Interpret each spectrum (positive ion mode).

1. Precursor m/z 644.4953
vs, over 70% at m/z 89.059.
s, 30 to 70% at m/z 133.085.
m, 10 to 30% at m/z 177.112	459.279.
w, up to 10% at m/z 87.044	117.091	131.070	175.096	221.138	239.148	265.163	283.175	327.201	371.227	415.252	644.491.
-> Level 3: related to the [M+NH4]+ ion of Polidocanol, CCCCCCCCCCCCOCCOCCOCCOCCOCCOCCOCCOCCOCCO, with +C2H4O (+44.0262 Da). Formula C32H66O11, [M+NH4]+. The scaffold is a hypothesis. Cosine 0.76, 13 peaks. Retention time: 631 s.
Peak assignments: 87.044 = C4H7O2+; 89.059 = C4H9O2+; 117.091 = C6H13O2+; 131.070 = C6H11O3+; 133.085 = C6H13O3+; 175.096 = C8H15O4+; 177.112 = C8H17O4+; 221.138 = C10H21O5+; 283.175 = C12H27O7+; 327.201 = C14H31O8+; 371.227 = C16H35O9+; 415.252 = C18H39O10+; 459.279 = C20H43O11+; 644.491 = precursor

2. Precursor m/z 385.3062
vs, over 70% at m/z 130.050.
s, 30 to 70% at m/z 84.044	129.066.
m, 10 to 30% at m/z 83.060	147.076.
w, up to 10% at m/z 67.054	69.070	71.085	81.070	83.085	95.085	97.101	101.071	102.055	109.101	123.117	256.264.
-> Putatively Gln-C16:0 (C21H40N2O4, [M+H]+): CCCCCCCCCCCCCCCC(=O)NC(CCC(N)=O)C(=O)O The spectrum does not place double bonds or branches. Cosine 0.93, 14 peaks. Retention time: 629 s.
Peak assignments: 81.070 = C6H9+; 83.060 = C4H7N2+; 83.085 = C6H11+; 84.044 = C4H6NO+; 95.085 = C7H11+; 97.101 = C7H13+; 101.071 = C4H9N2O+; 102.055 = C4H8NO2+; 109.101 = C8H13+; 123.117 = C9H15+; 129.066 = C5H9N2O2+; 130.050 = C5H8NO3+; 147.076 = C5H11N2O3+; 256.264 = C16H34NO+

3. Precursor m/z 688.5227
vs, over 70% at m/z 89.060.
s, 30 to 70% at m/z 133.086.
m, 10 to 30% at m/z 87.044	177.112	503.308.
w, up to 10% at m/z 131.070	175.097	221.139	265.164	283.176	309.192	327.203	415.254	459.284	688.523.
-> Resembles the [M+NH4]+ spectrum of Polidocanol (CCCCCCCCCCCCOCCOCCOCCOCCOCCOCCOCCOCCOCCO, m/z 600.4681); the precursor differs by +C4H8O2. So [M+NH4]+ of C34H70O12. Treat the relationship as a lead only. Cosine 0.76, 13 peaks. Retention time: 632 s.
Peak assignments: 87.044 = C4H7O2+; 89.060 = C4H9O2+; 131.070 = C6H11O3+; 133.086 = C6H13O3+; 175.097 = C8H15O4+; 177.112 = C8H17O4+; 221.139 = C10H21O5+; 265.164 = C12H25O6+; 415.254 = C18H39O10+; 503.308 = C22H47O12+; 688.523 = precursor

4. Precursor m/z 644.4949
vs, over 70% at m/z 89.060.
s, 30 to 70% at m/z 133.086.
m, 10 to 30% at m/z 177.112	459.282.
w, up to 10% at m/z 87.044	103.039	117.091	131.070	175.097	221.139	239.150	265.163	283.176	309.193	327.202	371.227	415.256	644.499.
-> C32H70NO11+; most likely C32H66O11 as [M+NH4]+. No structure assigned. Class: Organooxygen compounds. Estimated probability 0.90. Retention time: 622 s.
Peak assignments: 87.044 = C4H7O2+; 89.060 = C4H9O2+; 133.086 = C6H13O3+; 177.112 = C8H17O4+; 644.499 = precursor
Candidates for C32H66O11 [M+NH4]+, with the chance of each: CCCCCCCCCCCCOCCOCCOCCOCCOCCOCCOCCOCCOCCOCCO 37%; CC(C)CC(C)CC(CC(C)C)OCCOCCOCCOCCOCCOCCOCCOCCOCCOCCO 6%; CCCCCCCCCCC(C)OCCOCCOCCOCCOCCOCCOCCOCCOCCOCCO (in silico) 4%; something else 53%

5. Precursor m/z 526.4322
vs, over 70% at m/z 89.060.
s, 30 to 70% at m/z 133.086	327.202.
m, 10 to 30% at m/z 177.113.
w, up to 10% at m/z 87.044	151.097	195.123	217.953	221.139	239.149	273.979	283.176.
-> C27H60NO8+; most likely C27H56O8 as [M+NH4]+. No structure assigned. Estimated probability 0.99. Retention time: 635 s.
Peak assignments: 239.149 = C10H23O6+; 283.176 = C12H27O7+; 327.202 = C14H31O8+
Candidates for C27H56O8 [M+NH4]+, with the chance of each: CCCCCCCCCCCCCOCCOCCOCCOCCOCCOCCOCCO 19%; CCCCCCCCCCCC(C)OCCOCCOCCOCCOCCOCCOCCO (in silico) 10%; something else 71%

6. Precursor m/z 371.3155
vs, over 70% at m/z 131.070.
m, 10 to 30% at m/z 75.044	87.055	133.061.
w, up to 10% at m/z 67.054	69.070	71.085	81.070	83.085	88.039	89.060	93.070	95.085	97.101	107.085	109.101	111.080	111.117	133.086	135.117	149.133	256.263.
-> Composition C22H43O4+; not identified further. Estimated probability 0.90. Retention time: 631 s.
Peak assignments: 69.070 = C5H9+; 75.044 = C3H7O2+; 81.070 = C6H9+; 83.085 = C6H11+; 95.085 = C7H11+; 97.101 = C7H13+; 131.070 = C6H11O3+

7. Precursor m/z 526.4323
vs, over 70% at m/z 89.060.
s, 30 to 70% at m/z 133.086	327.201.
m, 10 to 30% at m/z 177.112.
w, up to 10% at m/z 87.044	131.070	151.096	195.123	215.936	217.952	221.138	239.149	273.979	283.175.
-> C27H60NO8+; most likely C27H56O8 as [M+NH4]+. No structure assigned. Estimated probability 0.99. Retention time: 631 s.
Peak assignments: 239.149 = C10H23O6+; 283.175 = C12H27O7+; 327.201 = C14H31O8+
Candidates for C27H56O8 [M+NH4]+, with the chance of each: CCCCCCCCCCCCCOCCOCCOCCOCCOCCOCCOCCO 19%; CCCCCCCCCCCC(C)OCCOCCOCCOCCOCCOCCOCCO (in silico) 10%; something else 71%

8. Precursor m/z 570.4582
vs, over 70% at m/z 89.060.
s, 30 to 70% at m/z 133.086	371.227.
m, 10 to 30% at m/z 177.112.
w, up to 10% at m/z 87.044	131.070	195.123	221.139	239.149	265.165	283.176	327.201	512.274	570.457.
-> C29H64NO9+; most likely C29H60O9 as [M+NH4]+. No structure assigned. Class: Organooxygen compounds. Estimated probability 0.96. Retention time: 629 s.
Peak assignments: 87.044 = C4H7O2+; 89.060 = C4H9O2+; 133.086 = C6H13O3+; 177.112 = C8H17O4+; 283.176 = C12H27O7+; 327.201 = C14H31O8+; 371.227 = C16H35O9+; 570.457 = precursor
Candidates for C29H60O9 [M+NH4]+, with the chance of each: CCCCCCCCCCCC(C)OCCOCCOCCOCCOCCOCCOCCOCCO 26%; CCCCCCCCCCCCCOCCOCCOCCOCCOCCOCCOCCOCCO 14%; CCCCCCCCCCC(CC)OCCOCCOCCOCCOCCOCCOCCOCCO (in silico) 4%; CCCCCCC(CCCCCC)OCCOCCOCCOCCOCCOCCOCCOCCO (in silico) 3%; something else 53%

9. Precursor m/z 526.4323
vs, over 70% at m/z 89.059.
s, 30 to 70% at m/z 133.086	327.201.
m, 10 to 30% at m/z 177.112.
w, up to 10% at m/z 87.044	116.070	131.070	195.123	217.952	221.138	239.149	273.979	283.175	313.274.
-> C27H60NO8+; most likely C27H56O8 as [M+NH4]+. No structure assigned. Class: Organooxygen compounds. Estimated probability 0.99. Retention time: 627 s.
Peak assignments: 239.149 = C10H23O6+; 283.175 = C12H27O7+; 327.201 = C14H31O8+
Candidates for C27H56O8 [M+NH4]+, with the chance of each: CCCCCCCCCCCCCOCCOCCOCCOCCOCCOCCOCCO 19%; CCCCCCCCCCCC(C)OCCOCCOCCOCCOCCOCCOCCO (in silico) 10%; something else 71%

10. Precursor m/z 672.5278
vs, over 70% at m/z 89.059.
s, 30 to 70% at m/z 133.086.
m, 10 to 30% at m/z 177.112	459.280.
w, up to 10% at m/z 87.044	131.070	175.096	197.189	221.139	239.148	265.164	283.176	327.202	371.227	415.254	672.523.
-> C34H74NO11+; most likely C34H70O11 as [M+NH4]+. No structure assigned. Class: Organooxygen compounds. Estimated probability 0.93. Retention time: 632 s.
Peak assignments: 87.044 = C4H7O2+; 89.059 = C4H9O2+; 133.086 = C6H13O3+; 177.112 = C8H17O4+; 459.280 = C20H43O11+; 672.523 = precursor
Candidates for C34H70O11 [M+NH4]+, with the chance of each: CCCCCCCCCCCCCCOCCOCCOCCOCCOCCOCCOCCOCCOCCOCCO 28%; CCCCCCCCCCCCC(C)OCCOCCOCCOCCOCCOCCOCCOCCOCCOCCO (in silico) 5%; something else 67%

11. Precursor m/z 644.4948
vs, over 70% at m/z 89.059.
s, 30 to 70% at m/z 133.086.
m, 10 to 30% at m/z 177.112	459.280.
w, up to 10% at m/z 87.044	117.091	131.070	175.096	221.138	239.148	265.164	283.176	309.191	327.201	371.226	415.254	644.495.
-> C32H70NO11+; most likely C32H66O11 as [M+NH4]+. No structure assigned. Class: Organooxygen compounds. Estimated probability 0.90. Retention time: 635 s.
Peak assignments: 87.044 = C4H7O2+; 89.059 = C4H9O2+; 133.086 = C6H13O3+; 177.112 = C8H17O4+; 459.280 = C20H43O11+; 644.495 = precursor
Candidates for C32H66O11 [M+NH4]+, with the chance of each: CCCCCCCCCCCCOCCOCCOCCOCCOCCOCCOCCOCCOCCOCCO 37%; CC(C)CC(C)CC(CC(C)C)OCCOCCOCCOCCOCCOCCOCCOCCOCCOCCO 6%; CCCCCCCCCCC(C)OCCOCCOCCOCCOCCOCCOCCOCCOCCOCCO (in silico) 4%; something else 53%

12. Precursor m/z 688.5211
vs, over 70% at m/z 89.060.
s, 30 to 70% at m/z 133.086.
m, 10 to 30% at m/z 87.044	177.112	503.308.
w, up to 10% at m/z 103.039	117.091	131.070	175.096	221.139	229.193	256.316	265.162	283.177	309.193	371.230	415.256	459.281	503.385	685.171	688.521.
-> C34H74NO12+; most likely C34H70O12 as [M+NH4]+. No structure assigned. Class: Organooxygen compounds. Estimated probability 0.89. Retention time: 623 s.
Peak assignments: 87.044 = C4H7O2+; 89.060 = C4H9O2+; 133.086 = C6H13O3+; 177.112 = C8H17O4+; 503.308 = C22H47O12+; 688.521 = precursor
Candidates for C34H70O12 [M+NH4]+, with the chance of each: CCCCCCCCCCCCOCCOCCOCCOCCOCCOCCOCCOCCOCCOCCOCCO 36%; CCCCCCCCCCC(C)OCCOCCOCCOCCOCCOCCOCCOCCOCCOCCOCCO (in silico) 4%; something else 60%

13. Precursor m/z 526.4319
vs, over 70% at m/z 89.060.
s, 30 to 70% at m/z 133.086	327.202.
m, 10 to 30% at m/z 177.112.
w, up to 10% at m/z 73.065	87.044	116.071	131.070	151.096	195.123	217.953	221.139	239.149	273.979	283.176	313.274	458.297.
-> C27H60NO8+; most likely C27H56O8 as [M+NH4]+. No structure assigned. Class: Organooxygen compounds. Estimated probability 0.99. Retention time: 622 s.
Peak assignments: 239.149 = C10H23O6+; 283.176 = C12H27O7+; 327.202 = C14H31O8+
Candidates for C27H56O8 [M+NH4]+, with the chance of each: CCCCCCCCCCCCCOCCOCCOCCOCCOCCOCCOCCO 19%; CCCCCCCCCCCC(C)OCCOCCOCCOCCOCCOCCOCCO (in silico) 10%; something else 71%

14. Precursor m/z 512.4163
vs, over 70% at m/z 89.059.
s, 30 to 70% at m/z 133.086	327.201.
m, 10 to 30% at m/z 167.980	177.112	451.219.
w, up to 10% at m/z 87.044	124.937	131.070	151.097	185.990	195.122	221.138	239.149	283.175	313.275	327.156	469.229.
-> C26H58NO8+; most likely C26H54O8 as [M+NH4]+. No structure assigned. Class: Organooxygen compounds. Estimated probability 0.94. Retention time: 632 s.
Peak assignments: 89.059 = C4H9O2+; 133.086 = C6H13O3+; 177.112 = C8H17O4+; 239.149 = C10H23O6+; 283.175 = C12H27O7+; 327.201 = C14H31O8+
Candidates for C26H54O8 [M+NH4]+, with the chance of each: Dodecylheptaglycol, CCCCCCCCCCCCOCCOCCOCCOCCOCCOCCOCCO 30%; CCCCCCCCCCC(C)OCCOCCOCCOCCOCCOCCOCCO (in silico) 5%; something else 65%

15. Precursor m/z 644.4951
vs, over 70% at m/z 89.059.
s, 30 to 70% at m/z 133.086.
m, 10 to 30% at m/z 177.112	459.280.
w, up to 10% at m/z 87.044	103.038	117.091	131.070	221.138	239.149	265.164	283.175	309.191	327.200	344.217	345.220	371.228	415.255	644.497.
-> C32H70NO11+; most likely C32H66O11 as [M+NH4]+. No structure assigned. Class: Organooxygen compounds. Estimated probability 0.90. Retention time: 627 s.
Peak assignments: 87.044 = C4H7O2+; 89.059 = C4H9O2+; 133.086 = C6H13O3+; 177.112 = C8H17O4+; 459.280 = C20H43O11+; 644.497 = precursor
Candidates for C32H66O11 [M+NH4]+, with the chance of each: CCCCCCCCCCCCOCCOCCOCCOCCOCCOCCOCCOCCOCCOCCO 37%; CC(C)CC(C)CC(CC(C)C)OCCOCCOCCOCCOCCOCCOCCOCCOCCOCCO 6%; CCCCCCCCCCC(C)OCCOCCOCCOCCOCCOCCOCCOCCOCCOCCO (in silico) 4%; something else 53%

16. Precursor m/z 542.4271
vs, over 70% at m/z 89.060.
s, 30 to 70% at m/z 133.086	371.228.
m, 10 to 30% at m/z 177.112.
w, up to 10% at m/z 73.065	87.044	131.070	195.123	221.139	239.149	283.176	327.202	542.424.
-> C27H60NO9+; most likely C27H56O9 as [M+NH4]+. No structure assigned. Class: Organooxygen compounds. Estimated probability 0.99. Retention time: 628 s.
Peak assignments: 87.044 = C4H7O2+; 89.060 = C4H9O2+; 133.086 = C6H13O3+; 177.112 = C8H17O4+; 327.202 = C14H31O8+; 371.228 = C16H35O9+; 542.424 = precursor
Candidates for C27H56O9 [M+NH4]+, with the chance of each: CCCCCCCCCCCOCCOCCOCCOCCOCCOCCOCCOCCO 18%; CCCCCCCCCC(C)OCCOCCOCCOCCOCCOCCOCCOCCO (in silico) 10%; CCCCCCCCC(CC)OCCOCCOCCOCCOCCOCCOCCOCCO (in silico) 4%; something else 68%

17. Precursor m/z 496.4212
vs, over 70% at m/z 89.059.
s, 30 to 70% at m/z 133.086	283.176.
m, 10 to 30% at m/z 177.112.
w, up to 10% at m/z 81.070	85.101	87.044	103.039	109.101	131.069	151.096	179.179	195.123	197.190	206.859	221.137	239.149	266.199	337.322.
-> C26H58NO7+; most likely C26H54O7 as [M+NH4]+. No structure assigned. Class: Organooxygen compounds. Estimated probability 0.92. Retention time: 623 s.
Peak assignments: 195.123 = C8H19O5+; 197.190 = C13H25O+; 239.149 = C10H23O6+; 283.176 = C12H27O7+
Candidates for C26H54O7 [M+NH4]+, with the chance of each: 3,6,9,12,15,18-Hexaoxadotriacontan-1-ol, CCCCCCCCCCCCCCOCCOCCOCCOCCOCCOCCO 30%; CCCCCCCCCCCCC(C)OCCOCCOCCOCCOCCOCCO (in silico) 7%; something else 63%

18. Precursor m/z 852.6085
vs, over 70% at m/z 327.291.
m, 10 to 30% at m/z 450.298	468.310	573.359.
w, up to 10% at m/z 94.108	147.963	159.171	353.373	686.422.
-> Unassigned. Retention time: 630 s.

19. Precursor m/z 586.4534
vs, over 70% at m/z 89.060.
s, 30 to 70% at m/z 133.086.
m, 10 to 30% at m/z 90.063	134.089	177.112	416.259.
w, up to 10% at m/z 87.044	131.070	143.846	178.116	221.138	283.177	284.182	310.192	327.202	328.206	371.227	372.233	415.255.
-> C29H64NO10+; most likely C29H60O10 as [M+NH4]+. No structure assigned. Class: Organooxygen compounds. Estimated probability 0.94. Retention time: 628 s.
Peak assignments: 87.044 = C4H7O2+; 89.060 = C4H9O2+; 133.086 = C6H13O3+; 177.112 = C8H17O4+
Candidates for C29H60O10 [M+NH4]+, with the chance of each: CCCCCCCCCCCOCCOCCOCCOCCOCCOCCOCCOCCOCCO 17%; CCCCCCCCCC(C)OCCOCCOCCOCCOCCOCCOCCOCCOCCO (in silico) 5%; something else 78%

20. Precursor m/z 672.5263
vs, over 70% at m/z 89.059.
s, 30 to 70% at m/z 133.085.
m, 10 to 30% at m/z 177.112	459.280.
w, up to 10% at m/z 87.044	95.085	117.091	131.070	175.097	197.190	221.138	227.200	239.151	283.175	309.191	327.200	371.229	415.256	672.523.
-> C34H74NO11+; most likely C34H70O11 as [M+NH4]+. No structure assigned. Estimated probability 0.93. Retention time: 628 s.
Peak assignments: 87.044 = C4H7O2+; 89.059 = C4H9O2+; 133.085 = C6H13O3+; 177.112 = C8H17O4+; 459.280 = C20H43O11+; 672.523 = precursor
Candidates for C34H70O11 [M+NH4]+, with the chance of each: CCCCCCCCCCCCCCOCCOCCOCCOCCOCCOCCOCCOCCOCCOCCO 28%; CCCCCCCCCCCCC(C)OCCOCCOCCOCCOCCOCCOCCOCCOCCOCCO (in silico) 5%; something else 67%

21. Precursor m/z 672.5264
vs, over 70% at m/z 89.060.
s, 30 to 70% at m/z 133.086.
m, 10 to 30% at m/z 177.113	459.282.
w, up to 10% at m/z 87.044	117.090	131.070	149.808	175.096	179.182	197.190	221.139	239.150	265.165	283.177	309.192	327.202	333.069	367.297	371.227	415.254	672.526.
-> C34H74NO11+; most likely C34H70O11 as [M+NH4]+. No structure assigned. Class: Organooxygen compounds. Estimated probability 0.93. Retention time: 622 s.
Peak assignments: 87.044 = C4H7O2+; 89.060 = C4H9O2+; 133.086 = C6H13O3+; 177.113 = C8H17O4+; 197.190 = C13H25O+; 672.526 = precursor
Candidates for C34H70O11 [M+NH4]+, with the chance of each: CCCCCCCCCCCCCCOCCOCCOCCOCCOCCOCCOCCOCCOCCOCCO 28%; CCCCCCCCCCCCC(C)OCCOCCOCCOCCOCCOCCOCCOCCOCCOCCO (in silico) 5%; something else 67%

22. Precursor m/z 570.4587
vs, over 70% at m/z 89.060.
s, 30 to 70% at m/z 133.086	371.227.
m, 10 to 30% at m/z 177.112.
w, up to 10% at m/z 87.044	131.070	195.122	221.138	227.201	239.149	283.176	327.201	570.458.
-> C29H64NO9+; most likely C29H60O9 as [M+NH4]+. No structure assigned. Class: Organooxygen compounds. Estimated probability 0.96. Retention time: 633 s.
Peak assignments: 87.044 = C4H7O2+; 89.060 = C4H9O2+; 133.086 = C6H13O3+; 177.112 = C8H17O4+; 283.176 = C12H27O7+; 371.227 = C16H35O9+; 570.458 = precursor
Candidates for C29H60O9 [M+NH4]+, with the chance of each: CCCCCCCCCCCC(C)OCCOCCOCCOCCOCCOCCOCCOCCO 26%; CCCCCCCCCCCCCOCCOCCOCCOCCOCCOCCOCCOCCO 14%; CCCCCCCCCCC(CC)OCCOCCOCCOCCOCCOCCOCCOCCO (in silico) 4%; CCCCCCC(CCCCCC)OCCOCCOCCOCCOCCOCCOCCOCCO (in silico) 3%; something else 53%

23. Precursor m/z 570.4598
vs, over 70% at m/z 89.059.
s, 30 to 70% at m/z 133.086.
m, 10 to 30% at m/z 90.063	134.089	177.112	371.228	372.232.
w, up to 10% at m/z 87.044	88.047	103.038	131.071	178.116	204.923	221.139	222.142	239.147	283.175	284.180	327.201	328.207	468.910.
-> C29H64NO9+; most likely C29H60O9 as [M+NH4]+. No structure assigned. Class: Organooxygen compounds. Estimated probability 0.96. Retention time: 625 s.
Peak assignments: 87.044 = C4H7O2+; 89.059 = C4H9O2+; 133.086 = C6H13O3+; 177.112 = C8H17O4+; 371.228 = C16H35O9+
Candidates for C29H60O9 [M+NH4]+, with the chance of each: CCCCCCCCCCCC(C)OCCOCCOCCOCCOCCOCCOCCOCCO 26%; CCCCCCCCCCCCCOCCOCCOCCOCCOCCOCCOCCOCCO 14%; CCCCCCCCCCC(CC)OCCOCCOCCOCCOCCOCCOCCOCCO (in silico) 4%; CCCCCCC(CCCCCC)OCCOCCOCCOCCOCCOCCOCCOCCO (in silico) 3%; something else 53%

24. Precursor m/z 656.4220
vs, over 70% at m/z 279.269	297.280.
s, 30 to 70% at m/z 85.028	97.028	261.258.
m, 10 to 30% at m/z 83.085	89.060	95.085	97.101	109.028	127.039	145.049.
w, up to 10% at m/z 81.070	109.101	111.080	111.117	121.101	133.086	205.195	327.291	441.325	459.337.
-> C31H62NO13+; most likely C31H58O13 as [M+NH4]+. No structure assigned. Estimated probability 0.99. Retention time: 623 s.
Peak assignments: 81.070 = C6H9+; 83.085 = C6H11+; 85.028 = C4H5O2+; 89.060 = C4H9O2+; 95.085 = C7H11+; 97.028 = C5H5O2+; 97.101 = C7H13+; 109.028 = C6H5O2+; 109.101 = C8H13+; 111.080 = C7H11O+; 111.117 = C8H15+; 121.101 = C9H13+; 127.039 = C6H7O3+; 133.086 = C6H13O3+; 145.049 = C6H9O4+; 205.195 = C15H25+; 261.258 = C19H33+; 279.269 = C19H35O+; 297.280 = C19H37O2+

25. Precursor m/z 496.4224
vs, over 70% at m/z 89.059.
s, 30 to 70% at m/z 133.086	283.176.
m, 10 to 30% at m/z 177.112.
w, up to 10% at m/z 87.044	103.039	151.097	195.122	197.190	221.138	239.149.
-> C26H58NO7+; most likely C26H54O7 as [M+NH4]+. No structure assigned. Class: Organooxygen compounds. Estimated probability 0.92. Retention time: 633 s.
Peak assignments: 195.122 = C8H19O5+; 197.190 = C13H25O+; 239.149 = C10H23O6+; 283.176 = C12H27O7+
Candidates for C26H54O7 [M+NH4]+, with the chance of each: 3,6,9,12,15,18-Hexaoxadotriacontan-1-ol, CCCCCCCCCCCCCCOCCOCCOCCOCCOCCOCCO 30%; CCCCCCCCCCCCC(C)OCCOCCOCCOCCOCCOCCO (in silico) 7%; something else 63%

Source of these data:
Organism: Amycolatopsis japonicum
Mass spectrometer: Orbitrap ID-X
Preparation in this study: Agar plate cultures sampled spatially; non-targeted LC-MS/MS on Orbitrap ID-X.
Sample metadata: setting: agar plate
Project: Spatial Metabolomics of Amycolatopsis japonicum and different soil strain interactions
